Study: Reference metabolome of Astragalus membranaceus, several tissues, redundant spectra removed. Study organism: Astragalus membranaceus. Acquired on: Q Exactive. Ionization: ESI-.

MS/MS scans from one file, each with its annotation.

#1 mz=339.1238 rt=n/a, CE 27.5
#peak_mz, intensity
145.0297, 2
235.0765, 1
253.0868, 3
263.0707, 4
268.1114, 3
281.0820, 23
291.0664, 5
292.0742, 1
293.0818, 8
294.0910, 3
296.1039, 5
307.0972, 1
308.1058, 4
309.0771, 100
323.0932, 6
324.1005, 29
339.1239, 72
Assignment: Likely formula C20H20O5 ([M-H]-, ion C20H19O5-).
Annotated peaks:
339.1239 C20H19O5- precursor
324.1005 C19H16O5-•
323.0932 C19H15O5- (CH4 lost)
309.0771 C18H13O5- (C2H6 lost)
293.0818 C18H13O4- (C2H6O lost)
291.0664 C18H11O4- (C2H8O lost)
281.0820 C17H13O4- (C3H6O lost)

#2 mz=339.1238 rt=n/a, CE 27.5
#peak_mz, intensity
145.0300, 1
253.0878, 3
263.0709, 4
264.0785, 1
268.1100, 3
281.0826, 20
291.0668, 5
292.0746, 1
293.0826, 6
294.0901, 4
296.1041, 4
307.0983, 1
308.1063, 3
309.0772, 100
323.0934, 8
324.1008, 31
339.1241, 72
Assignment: Likely formula C20H20O5 ([M-H]-, ion C20H19O5-).
Annotated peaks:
339.1241 C20H19O5- precursor
324.1008 C19H16O5-•
323.0934 C19H15O5- (CH4 lost)
309.0772 C18H13O5- (C2H6 lost)
293.0826 C18H13O4- (C2H6O lost)
291.0668 C18H11O4- (C2H8O lost)
281.0826 C17H13O4- (C3H6O lost)

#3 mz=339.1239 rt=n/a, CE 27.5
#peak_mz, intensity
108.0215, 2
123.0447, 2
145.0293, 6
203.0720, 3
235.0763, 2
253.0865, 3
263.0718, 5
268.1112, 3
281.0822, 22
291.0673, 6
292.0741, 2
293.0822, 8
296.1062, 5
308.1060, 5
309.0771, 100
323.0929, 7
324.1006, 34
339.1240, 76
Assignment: Likely formula C20H20O5 ([M-H]-, ion C20H19O5-).
Annotated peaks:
339.1240 C20H19O5- precursor
324.1006 C19H16O5-•
323.0929 C19H15O5- (CH4 lost)
309.0771 C18H13O5- (C2H6 lost)
293.0822 C18H13O4- (C2H6O lost)
291.0673 C18H11O4- (C2H8O lost)
281.0822 C17H13O4- (C3H6O lost)
263.0718 C17H11O3- (C3H8O2 lost)
145.0293 C9H5O2-

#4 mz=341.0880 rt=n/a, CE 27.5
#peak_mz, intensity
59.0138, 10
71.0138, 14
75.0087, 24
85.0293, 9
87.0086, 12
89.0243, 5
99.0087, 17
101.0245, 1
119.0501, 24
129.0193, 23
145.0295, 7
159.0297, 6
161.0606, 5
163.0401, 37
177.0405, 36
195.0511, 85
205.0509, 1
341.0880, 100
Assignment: Composition C15H17O9-; not identified further.
Annotated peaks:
341.0880 C15H17O9- precursor
195.0511 C6H11O7-
177.0405 C6H9O6-
163.0401 C9H7O3-
161.0606 C10H9O2-
159.0297 C6H7O5-
145.0295 C9H5O2-
129.0193 C5H5O4-
119.0501 C8H7O-
99.0087 C4H3O3-
89.0243 C3H5O3-
87.0086 C3H3O3-
85.0293 C4H5O2-
75.0087 C2H3O3-
71.0138 C3H3O2-
59.0138 C2H3O2-

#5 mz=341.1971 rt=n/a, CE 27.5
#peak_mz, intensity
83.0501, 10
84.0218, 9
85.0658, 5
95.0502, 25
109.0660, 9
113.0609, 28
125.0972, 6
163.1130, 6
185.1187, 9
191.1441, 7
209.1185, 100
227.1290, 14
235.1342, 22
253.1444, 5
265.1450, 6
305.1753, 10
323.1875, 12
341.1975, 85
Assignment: Composition C18H29O6-; not identified further.
Annotated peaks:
341.1975 C18H29O6- precursor
323.1875 C18H27O5- (H2O lost)
305.1753 C18H25O4- (2 H2O lost)
265.1450 C15H21O4- (C3H8O2 lost)
253.1444 C14H21O4- (C4H8O2 lost)
235.1342 C14H19O3-
227.1290 C12H19O4-
209.1185 C12H17O3-
191.1441 C13H19O-
185.1187 C10H17O3-
163.1130 C11H15O-
125.0972 C8H13O-
113.0609 C6H9O2-
109.0660 C7H9O-
95.0502 C6H7O-
85.0658 C5H9O-
83.0501 C5H7O-

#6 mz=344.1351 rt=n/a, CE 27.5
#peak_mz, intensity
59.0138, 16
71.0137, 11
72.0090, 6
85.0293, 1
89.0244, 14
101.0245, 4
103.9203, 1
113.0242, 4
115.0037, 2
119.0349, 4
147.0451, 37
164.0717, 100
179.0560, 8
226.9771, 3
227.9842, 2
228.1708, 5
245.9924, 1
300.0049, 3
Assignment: Composition C15H22NO8-; not identified further.
Annotated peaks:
179.0560 C6H11O6-
164.0717 C9H10NO2-
147.0451 C9H7O2-
113.0242 C5H5O3-
101.0245 C4H5O3-
89.0244 C3H5O3-
72.0090 C2H2NO2-
71.0137 C3H3O2-
59.0138 C2H3O2-

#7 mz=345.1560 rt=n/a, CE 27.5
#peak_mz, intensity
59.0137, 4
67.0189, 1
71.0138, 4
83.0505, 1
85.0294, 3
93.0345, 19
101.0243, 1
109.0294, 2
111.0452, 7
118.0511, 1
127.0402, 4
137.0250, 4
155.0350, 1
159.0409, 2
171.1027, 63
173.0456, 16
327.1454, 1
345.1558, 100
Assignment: Level 4: C16H26O8 | [M-H]-.
Annotated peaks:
345.1558 C16H25O8- precursor
173.0456 C7H9O5-
171.1027 C9H15O3-
137.0250 C7H5O3-
127.0402 C6H7O3-
111.0452 C6H7O2-
93.0345 C6H5O-
85.0294 C4H5O2-
71.0138 C3H3O2-
59.0137 C2H3O2-

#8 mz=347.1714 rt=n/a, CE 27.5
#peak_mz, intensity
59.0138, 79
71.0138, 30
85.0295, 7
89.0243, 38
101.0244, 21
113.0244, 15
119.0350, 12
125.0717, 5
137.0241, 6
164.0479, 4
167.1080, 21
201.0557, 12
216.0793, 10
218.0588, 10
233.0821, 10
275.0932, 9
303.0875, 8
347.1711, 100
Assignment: Likely formula C16H28O8 ([M-H]-, ion C16H27O8-).
Annotated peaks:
347.1711 C16H27O8- precursor
233.0821 C13H13O4-
216.0793 C13H12O3-•
167.1080 C10H15O2-
137.0241 C7H5O3-
119.0350 C4H7O4-
113.0244 C5H5O3-
101.0244 C4H5O3-
89.0243 C3H5O3-
85.0295 C4H5O2-
71.0138 C3H3O2-
59.0138 C2H3O2-

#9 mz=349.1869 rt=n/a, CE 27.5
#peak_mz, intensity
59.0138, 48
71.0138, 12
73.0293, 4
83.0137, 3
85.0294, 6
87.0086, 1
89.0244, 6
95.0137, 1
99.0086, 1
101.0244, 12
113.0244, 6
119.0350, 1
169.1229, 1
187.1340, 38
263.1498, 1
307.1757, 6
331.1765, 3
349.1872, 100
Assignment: Likely formula C16H30O8 ([M-H]-, ion C16H29O8-). Class: Fatty Acyls.
Annotated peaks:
349.1872 C16H29O8- precursor
331.1765 C16H27O7- (H2O lost)
307.1757 C14H27O7- (C2H2O lost)
187.1340 C10H19O3-
113.0244 C5H5O3-
101.0244 C4H5O3-
89.0244 C3H5O3-
85.0294 C4H5O2-
83.0137 C4H3O2-
73.0293 C3H5O2-
71.0138 C3H3O2-
59.0138 C2H3O2-
Chance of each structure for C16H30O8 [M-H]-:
CCCCCCCCC(OC1OC(CO)C(O)C(O)C1O)C(=O)O (in silico): 0.16
none of these: 0.84

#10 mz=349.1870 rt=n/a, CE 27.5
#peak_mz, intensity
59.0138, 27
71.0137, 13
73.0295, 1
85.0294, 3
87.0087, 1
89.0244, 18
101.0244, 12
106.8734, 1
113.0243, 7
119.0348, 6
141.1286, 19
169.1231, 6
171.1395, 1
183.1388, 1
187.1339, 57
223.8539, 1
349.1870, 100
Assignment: Composition C16H29O8-; not identified further. Class: Fatty Acyls.
Annotated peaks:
349.1870 C16H29O8- precursor
187.1339 C10H19O3-
169.1231 C10H17O2-
141.1286 C9H17O-
119.0348 C4H7O4-
113.0243 C5H5O3-
101.0244 C4H5O3-
89.0244 C3H5O3-
85.0294 C4H5O2-
71.0137 C3H3O2-
59.0138 C2H3O2-

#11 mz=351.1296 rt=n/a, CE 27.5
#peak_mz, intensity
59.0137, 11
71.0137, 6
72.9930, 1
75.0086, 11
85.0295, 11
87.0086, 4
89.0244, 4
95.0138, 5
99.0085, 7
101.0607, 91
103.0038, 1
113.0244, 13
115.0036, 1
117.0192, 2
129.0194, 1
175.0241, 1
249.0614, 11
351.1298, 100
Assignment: Composition C14H23O10-; not identified further.
Annotated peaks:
351.1298 C14H23O10- precursor
249.0614 C9H13O8-
113.0244 C5H5O3-
101.0607 C5H9O2-
99.0085 C4H3O3-
95.0138 C5H3O2-
85.0295 C4H5O2-
75.0086 C2H3O3-
71.0137 C3H3O2-
59.0137 C2H3O2-

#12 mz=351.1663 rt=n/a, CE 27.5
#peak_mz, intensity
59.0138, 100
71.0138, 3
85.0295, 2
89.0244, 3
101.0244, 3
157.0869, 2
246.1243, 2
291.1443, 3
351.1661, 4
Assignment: Composition C15H27O9-; not identified further.
Annotated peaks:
351.1661 C15H27O9- precursor
59.0138 C2H3O2-

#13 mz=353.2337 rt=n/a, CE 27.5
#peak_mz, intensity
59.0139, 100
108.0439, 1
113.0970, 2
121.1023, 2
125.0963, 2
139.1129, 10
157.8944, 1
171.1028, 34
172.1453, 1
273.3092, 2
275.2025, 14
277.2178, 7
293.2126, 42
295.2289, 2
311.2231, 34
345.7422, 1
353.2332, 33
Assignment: Composition C20H33O5-; not identified further.
Annotated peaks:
353.2332 C20H33O5- precursor
311.2231 C18H31O4- (C2H2O lost)
293.2126 C18H29O3- (C2H4O2 lost)
277.2178 C18H29O2- (C2H4O3 lost)
275.2025 C18H27O2- (C2H6O3 lost)
171.1028 C9H15O3-
139.1129 C9H15O-
59.0139 C2H3O2-

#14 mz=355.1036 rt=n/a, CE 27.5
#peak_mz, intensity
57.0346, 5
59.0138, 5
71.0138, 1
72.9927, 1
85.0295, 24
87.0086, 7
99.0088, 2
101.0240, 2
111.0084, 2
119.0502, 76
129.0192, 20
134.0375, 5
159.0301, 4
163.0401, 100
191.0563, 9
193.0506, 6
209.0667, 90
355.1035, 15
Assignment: Likely formula C16H20O9 ([M-H]-, ion C16H19O9-).
Annotated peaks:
355.1035 C16H19O9- precursor
209.0667 C7H13O7-
193.0506 C10H9O4-
191.0563 C7H11O6-
163.0401 C9H7O3-
159.0301 C6H7O5-
129.0192 C5H5O4-
119.0502 C8H7O-
87.0086 C3H3O3-
85.0295 C4H5O2-
59.0138 C2H3O2-
57.0346 C3H5O-

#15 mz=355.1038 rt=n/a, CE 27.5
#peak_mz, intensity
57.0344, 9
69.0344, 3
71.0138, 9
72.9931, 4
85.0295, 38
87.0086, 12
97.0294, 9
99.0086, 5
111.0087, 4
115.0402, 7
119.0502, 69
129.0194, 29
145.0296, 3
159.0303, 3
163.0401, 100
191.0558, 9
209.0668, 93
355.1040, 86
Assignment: Likely formula C16H20O9 ([M-H]-, ion C16H19O9-).
Annotated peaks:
355.1040 C16H19O9- precursor
209.0668 C7H13O7-
191.0558 C7H11O6-
163.0401 C9H7O3-
129.0194 C5H5O4-
119.0502 C8H7O-
115.0402 C5H7O3-
99.0086 C4H3O3-
97.0294 C5H5O2-
87.0086 C3H3O3-
85.0295 C4H5O2-
72.9931 C2HO3-
71.0138 C3H3O2-
57.0344 C3H5O-

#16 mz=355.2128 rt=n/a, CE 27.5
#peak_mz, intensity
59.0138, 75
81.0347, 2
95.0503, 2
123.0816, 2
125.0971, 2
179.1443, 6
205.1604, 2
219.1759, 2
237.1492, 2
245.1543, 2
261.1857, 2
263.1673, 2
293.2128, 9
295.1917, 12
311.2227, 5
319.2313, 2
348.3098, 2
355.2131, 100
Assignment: Composition C19H31O6-; not identified further.
Annotated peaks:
355.2131 C19H31O6- precursor
311.2227 C18H31O4- (CO2 lost)
295.1917 C17H27O4- (C2H4O2 lost)
293.2128 C18H29O3- (CH2O3 lost)
179.1443 C12H19O-
59.0138 C2H3O2-

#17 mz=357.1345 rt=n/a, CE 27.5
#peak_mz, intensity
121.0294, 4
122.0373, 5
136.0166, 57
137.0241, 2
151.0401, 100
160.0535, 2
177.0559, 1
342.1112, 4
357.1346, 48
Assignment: Level 2: pinoresinol | C20H22O6 | [M-H]- | COc1cc(C2OCC3C(c4ccc(O)c(OC)c4)OCC23)ccc1O No standard was run, so an isomer is possible.
Annotated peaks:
357.1346 C20H21O6- precursor
177.0559 C10H9O3-
151.0401 C8H7O3-
137.0241 C7H5O3-
136.0166 C7H4O3-•
121.0294 C7H5O2-

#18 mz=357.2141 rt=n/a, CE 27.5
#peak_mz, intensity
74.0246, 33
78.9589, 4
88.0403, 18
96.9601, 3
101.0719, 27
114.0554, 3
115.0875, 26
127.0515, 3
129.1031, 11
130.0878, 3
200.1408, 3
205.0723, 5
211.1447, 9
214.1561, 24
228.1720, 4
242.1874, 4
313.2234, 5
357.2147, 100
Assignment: Likely formula C16H30N4O5 ([M-H]-, ion C16H29N4O5-).
Annotated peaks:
357.2147 C16H29N4O5- precursor
242.1874 C12H24N3O2-
228.1720 C11H22N3O2-
214.1561 C10H20N3O2-
211.1447 C11H19N2O2-
200.1408 C9H18N3O2-
130.0878 C6H12NO2-
129.1031 C6H13N2O-
127.0515 C5H7N2O2-
115.0875 C5H11N2O-
114.0554 C5H8NO2-
101.0719 C4H9N2O-
88.0403 C3H6NO2-
74.0246 C2H4NO2-
Chance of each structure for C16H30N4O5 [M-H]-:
CCC(C)C(NC(=O)C(N)C(C)C)C(=O)NC(C)C(=O)NCC(=O)O (in silico): 0.08
CC(C)CC(NC(=O)C(N)C(C)C)C(=O)NC(C)C(=O)NCC(=O)O (in silico): 0.05
none of these: 0.87

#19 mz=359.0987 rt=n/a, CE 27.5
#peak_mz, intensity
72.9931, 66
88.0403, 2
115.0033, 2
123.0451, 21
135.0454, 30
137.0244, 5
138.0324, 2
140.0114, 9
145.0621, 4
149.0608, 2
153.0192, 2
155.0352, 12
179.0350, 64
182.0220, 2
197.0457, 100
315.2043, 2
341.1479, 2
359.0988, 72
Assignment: Likely formula C15H20O10 ([M-H]-, ion C15H19O10-).
Annotated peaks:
359.0988 C15H19O10- precursor
197.0457 C9H9O5-
179.0350 C9H7O4-
155.0352 C7H7O4-
137.0244 C7H5O3-
135.0454 C8H7O2-
123.0451 C7H7O2-
72.9931 C2HO3-

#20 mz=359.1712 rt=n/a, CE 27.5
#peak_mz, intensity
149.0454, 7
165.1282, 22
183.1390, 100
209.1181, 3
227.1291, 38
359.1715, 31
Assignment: Likely formula C17H28O8 ([M-H]-, ion C17H27O8-).
Annotated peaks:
359.1715 C17H27O8- precursor
227.1291 C12H19O4-
183.1390 C11H19O2-
165.1282 C11H17O-
149.0454 C5H9O5-

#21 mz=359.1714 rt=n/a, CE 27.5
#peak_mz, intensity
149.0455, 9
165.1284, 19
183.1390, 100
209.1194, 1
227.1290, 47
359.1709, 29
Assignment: Likely formula C17H28O8 ([M-H]-, ion C17H27O8-).
Annotated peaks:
359.1709 C17H27O8- precursor
227.1290 C12H19O4-
183.1390 C11H19O2-
165.1284 C11H17O-
149.0455 C5H9O5-

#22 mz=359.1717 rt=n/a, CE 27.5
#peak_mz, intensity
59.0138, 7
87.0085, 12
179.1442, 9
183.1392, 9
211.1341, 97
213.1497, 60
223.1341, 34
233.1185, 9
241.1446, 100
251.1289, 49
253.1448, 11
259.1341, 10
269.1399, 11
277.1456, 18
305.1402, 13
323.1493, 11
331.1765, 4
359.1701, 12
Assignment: Likely formula C17H28O8 ([M-H]-, ion C17H27O8-).
Annotated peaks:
359.1701 C17H27O8- precursor
331.1765 C16H27O7- (CO lost)
305.1402 C17H21O5- (3 H2O lost)
277.1456 C16H21O4- (CH6O4 lost)
269.1399 C14H21O5- (C3H6O3 lost)
259.1341 C16H19O3-
253.1448 C14H21O4-
251.1289 C14H19O4-
241.1446 C13H21O4-
233.1185 C14H17O3-
223.1341 C13H19O3-
213.1497 C12H21O3-
211.1341 C12H19O3-
183.1392 C11H19O2-
179.1442 C12H19O-
87.0085 C3H3O3-
59.0138 C2H3O2-

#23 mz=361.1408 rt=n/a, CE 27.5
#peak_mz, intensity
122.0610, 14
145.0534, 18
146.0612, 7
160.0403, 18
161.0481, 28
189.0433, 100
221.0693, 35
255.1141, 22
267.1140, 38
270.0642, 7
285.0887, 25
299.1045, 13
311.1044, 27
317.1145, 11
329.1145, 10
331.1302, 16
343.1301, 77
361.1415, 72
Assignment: Composition C18H21N2O6-; not identified further.
Annotated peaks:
361.1415 C18H21N2O6- precursor
343.1301 C18H19N2O5- (H2O lost)
331.1302 C17H19N2O5- (CH2O lost)
329.1145 C17H17N2O5- (CH4O lost)
317.1145 C16H17N2O5- (C2H4O lost)
311.1044 C17H15N2O4- (CH6O2 lost)
299.1045 C16H15N2O4- (C2H6O2 lost)
285.0887 C15H13N2O4- (C3H8O2 lost)
267.1140 C16H15N2O2- (C2H6O4 lost)
255.1141 C15H15N2O2-
221.0693 C11H11NO4-•
189.0433 C10H7NO3-•
161.0481 C9H7NO2-•
160.0403 C9H6NO2-
146.0612 C9H8NO-
145.0534 C9H7NO-•
122.0610 C7H8NO-

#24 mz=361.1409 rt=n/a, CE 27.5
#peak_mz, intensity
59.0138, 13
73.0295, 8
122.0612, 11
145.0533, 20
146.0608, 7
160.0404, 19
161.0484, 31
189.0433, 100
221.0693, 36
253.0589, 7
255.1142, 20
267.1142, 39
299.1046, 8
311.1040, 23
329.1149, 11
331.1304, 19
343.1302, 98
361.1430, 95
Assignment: Composition C18H21N2O6-; not identified further.
Annotated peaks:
361.1430 C18H21N2O6- precursor
343.1302 C18H19N2O5- (H2O lost)
331.1304 C17H19N2O5- (CH2O lost)
329.1149 C17H17N2O5- (CH4O lost)
311.1040 C17H15N2O4- (CH6O2 lost)
299.1046 C16H15N2O4- (C2H6O2 lost)
267.1142 C16H15N2O2- (C2H6O4 lost)
255.1142 C15H15N2O2-
221.0693 C11H11NO4-•
189.0433 C10H7NO3-•
161.0484 C9H7NO2-•
160.0404 C9H6NO2-
146.0608 C9H8NO-
145.0533 C9H7NO-•
122.0612 C7H8NO-
73.0295 C3H5O2-
59.0138 C2H3O2-

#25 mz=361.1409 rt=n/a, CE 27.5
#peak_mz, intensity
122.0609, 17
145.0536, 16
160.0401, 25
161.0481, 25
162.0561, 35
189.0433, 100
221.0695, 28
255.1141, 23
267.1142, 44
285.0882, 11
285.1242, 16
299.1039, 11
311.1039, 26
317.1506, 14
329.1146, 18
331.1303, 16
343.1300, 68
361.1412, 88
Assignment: Composition C18H21N2O6-; not identified further.
Annotated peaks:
361.1412 C18H21N2O6- precursor
343.1300 C18H19N2O5- (H2O lost)
331.1303 C17H19N2O5- (CH2O lost)
329.1146 C17H17N2O5- (CH4O lost)
317.1506 C17H21N2O4- (CO2 lost)
311.1039 C17H15N2O4- (CH6O2 lost)
299.1039 C16H15N2O4- (C2H6O2 lost)
285.1242 C16H17N2O3- (C2H4O3 lost)
285.0882 C15H13N2O4- (C3H8O2 lost)
267.1142 C16H15N2O2- (C2H6O4 lost)
255.1141 C15H15N2O2-
221.0695 C11H11NO4-•
189.0433 C10H7NO3-•
162.0561 C9H8NO2-
161.0481 C9H7NO2-•
160.0401 C9H6NO2-
145.0536 C9H7NO-•
122.0609 C7H8NO-

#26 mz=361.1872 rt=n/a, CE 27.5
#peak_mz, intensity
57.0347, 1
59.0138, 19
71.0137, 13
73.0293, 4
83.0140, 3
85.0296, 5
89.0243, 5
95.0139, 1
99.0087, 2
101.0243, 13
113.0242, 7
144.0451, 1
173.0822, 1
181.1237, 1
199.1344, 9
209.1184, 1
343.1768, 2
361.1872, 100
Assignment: Likely formula C17H30O8 ([M-H]-, ion C17H29O8-).
Annotated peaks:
361.1872 C17H29O8- precursor
343.1768 C17H27O7- (H2O lost)
209.1184 C12H17O3-
199.1344 C11H19O3-
181.1237 C11H17O2-
173.0822 C8H13O4-
113.0242 C5H5O3-
101.0243 C4H5O3-
99.0087 C4H3O3-
95.0139 C5H3O2-
89.0243 C3H5O3-
85.0296 C4H5O2-
83.0140 C4H3O2-
73.0293 C3H5O2-
71.0137 C3H3O2-
59.0138 C2H3O2-
57.0347 C3H5O-

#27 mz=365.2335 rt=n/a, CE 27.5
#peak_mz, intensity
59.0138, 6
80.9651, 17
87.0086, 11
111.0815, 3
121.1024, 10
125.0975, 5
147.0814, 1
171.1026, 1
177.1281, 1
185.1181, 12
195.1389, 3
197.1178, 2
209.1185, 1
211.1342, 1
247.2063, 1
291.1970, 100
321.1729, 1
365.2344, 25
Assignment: Composition C21H33O5-; not identified further.
Annotated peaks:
365.2344 C21H33O5- precursor
291.1970 C18H27O3- (C3H6O2 lost)
185.1181 C10H17O3-
125.0975 C8H13O-
121.1024 C9H13-
87.0086 C3H3O3-
59.0138 C2H3O2-

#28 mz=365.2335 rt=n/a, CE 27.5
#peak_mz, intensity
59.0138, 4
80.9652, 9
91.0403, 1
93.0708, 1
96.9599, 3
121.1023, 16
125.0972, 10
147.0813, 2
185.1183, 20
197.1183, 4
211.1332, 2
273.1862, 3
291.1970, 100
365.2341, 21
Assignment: Composition C21H33O5-; not identified further.
Annotated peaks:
365.2341 C21H33O5- precursor
291.1970 C18H27O3- (C3H6O2 lost)
197.1183 C11H17O3-
185.1183 C10H17O3-
125.0972 C8H13O-
121.1023 C9H13-

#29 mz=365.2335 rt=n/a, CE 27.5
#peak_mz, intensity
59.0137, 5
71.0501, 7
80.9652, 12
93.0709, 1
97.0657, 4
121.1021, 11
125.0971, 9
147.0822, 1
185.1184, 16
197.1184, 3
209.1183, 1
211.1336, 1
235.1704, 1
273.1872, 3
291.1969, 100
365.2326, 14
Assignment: Composition C21H33O5-; not identified further.
Annotated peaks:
365.2326 C21H33O5- precursor
291.1969 C18H27O3- (C3H6O2 lost)
185.1184 C10H17O3-
125.0971 C8H13O-
121.1021 C9H13-
71.0501 C4H7O-
59.0137 C2H3O2-
